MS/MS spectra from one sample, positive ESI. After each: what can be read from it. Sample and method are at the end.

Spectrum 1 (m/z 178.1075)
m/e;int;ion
58.0657;54;C3H8N+
60.0450;63;C2H6NO+
70.0656;105;C4H8N+
72.0813;69;C4H10N+
74.0606;40;C3H8NO+
84.0811;73;C5H10N+
88.0221;177;
88.0762;225;C4H10NO+
96.0814;51;C6H10N+
98.0605;34;
100.0758;116;C5H10NO+
101.0841;33;
114.0915;52;C6H12NO+
116.0707;168;C5H10NO2+
116.9664;80;
124.0756;61;C7H10NO+
142.0863;99;C7H12NO2+
160.0969;903;C7H14NO3+
161.0460;50;
172.9928;253;
178.1075;999;C7H16NO4+ (precursor)
-> C7H16NO4+; most likely C7H15NO4 as [M+H]+. No structure assigned. RT = 53 s.
Possible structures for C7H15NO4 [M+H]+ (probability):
  N-methyldeoxynojirimycin, CN1CC(O)C(O)C(O)C1CO (0.15)
  CN(C)C(C(O)C=O)C(O)CO (in silico) (0.08)
  2,3,5-trihydroxy-4-(methylamino)hexanal, CNC(C(C)O)C(O)C(O)C=O (0.05)
  none of these (0.72)

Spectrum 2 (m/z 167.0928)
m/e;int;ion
81.0453;447;C4H5N2+
93.0452;10;
111.0556;39;C5H7N2O+
113.0350;11;
122.0714;566;C6H8N3+
139.0978;766;C6H11N4+
140.0817;27;
149.0702;25;
167.0928;999;C7H11N4O+ (precursor)
-> Composition C7H11N4O+; not identified further. RT = 54 s

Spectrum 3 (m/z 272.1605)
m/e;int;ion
58.0658;999;C3H8N+
70.0658;146;C4H8N+
72.0815;28;
82.0658;50;C5H8N+
83.0611;38;
84.0451;55;C4H6NO+
86.0970;34;
110.0604;140;C6H8NO+
112.0873;32;
113.0712;94;C5H9N2O+
124.0759;34;
125.0711;562;C6H9N2O+
126.0664;236;C5H8N3O+
127.0868;52;C6H11N2O+
138.0554;55;C7H8NO2+
139.0868;78;C7H11N2O+
151.0867;61;C8H11N2O+
152.0706;53;C8H10NO2+
153.1019;46;C8H13N2O+
155.0815;136;C7H11N2O2+
169.0430;39;
169.0972;53;C8H13N2O2+
175.1187;33;
181.0974;29;
197.0920;197;C9H13N2O3+
254.1501;57;C12H20N3O3+
255.1340;86;C12H19N2O4+
272.1624;64;C12H22N3O4+ (precursor)
-> Composition C12H22N3O4+; not identified further. RT = 55 s

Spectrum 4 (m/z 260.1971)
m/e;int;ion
55.0184;24;
55.0549;43;C4H7+
70.0294;204;C3H4NO+
70.0657;36;
72.0814;481;C4H10N+
81.0704;73;C6H9+
83.0861;160;C6H11+
84.0813;941;C5H10N+
86.0969;23;
98.0607;28;
98.0969;76;C6H12N+
100.1125;81;C6H14N+
101.1077;660;C5H13N2+
109.0651;191;C7H9O+
114.0916;71;C6H12NO+
116.0708;100;C5H10NO2+
118.0865;392;C5H12NO2+
125.1076;27;
126.0915;999;C7H12NO+
141.1023;68;C7H13N2O+
143.1179;577;C7H15N2O+
180.1385;48;C11H18NO+
187.1078;96;C8H15N2O3+
197.1648;86;C11H21N2O+
226.1437;171;
242.1861;169;C12H24N3O2+
243.1703;189;C12H23N2O3+
260.1970;310;C12H26N3O3+ (precursor)
-> C12H26N3O3+; most likely C12H25N3O3 as [M+H]+. No structure assigned. RT = 56 s

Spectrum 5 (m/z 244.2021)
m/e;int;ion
60.0451;18;
61.0489;12;
70.0658;65;C4H8N+
72.0450;132;C3H6NO+
72.0814;200;C4H10N+
81.0703;10;
84.0449;13;
84.0813;107;C5H10N+
86.0969;26;
102.0916;48;C5H12NO+
113.1078;10;
114.0916;978;C6H12NO+
116.0707;13;
123.1170;15;
126.1278;56;C8H16N+
129.1021;16;
131.1180;56;C6H15N2O+
141.0480;27;
185.1649;162;C10H21N2O+
227.1744;11;
244.2019;999;C12H26N3O2+ (precursor)
-> Composition C12H26N3O2+; not identified further. Class: Carboxylic acids and derivatives. RT = 57 s

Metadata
Sample origin: Nostoc punctiforme PCC 73102
Instrument: Q Exactive HF
Study design: A panel of cyanobacterial strains was grown and sampled as culture supernatant (solid-phase extracted) and as cell pellet extract for non-targeted LC-MS/MS metabolomics. The study supports a native metabolomics screen for chymotrypsin-binding protease inhibitors. Blanks, a medium control and a QC are included.
Extract: solid-phase extraction of supernatant
Material: culture supernatant (SPE)
Method: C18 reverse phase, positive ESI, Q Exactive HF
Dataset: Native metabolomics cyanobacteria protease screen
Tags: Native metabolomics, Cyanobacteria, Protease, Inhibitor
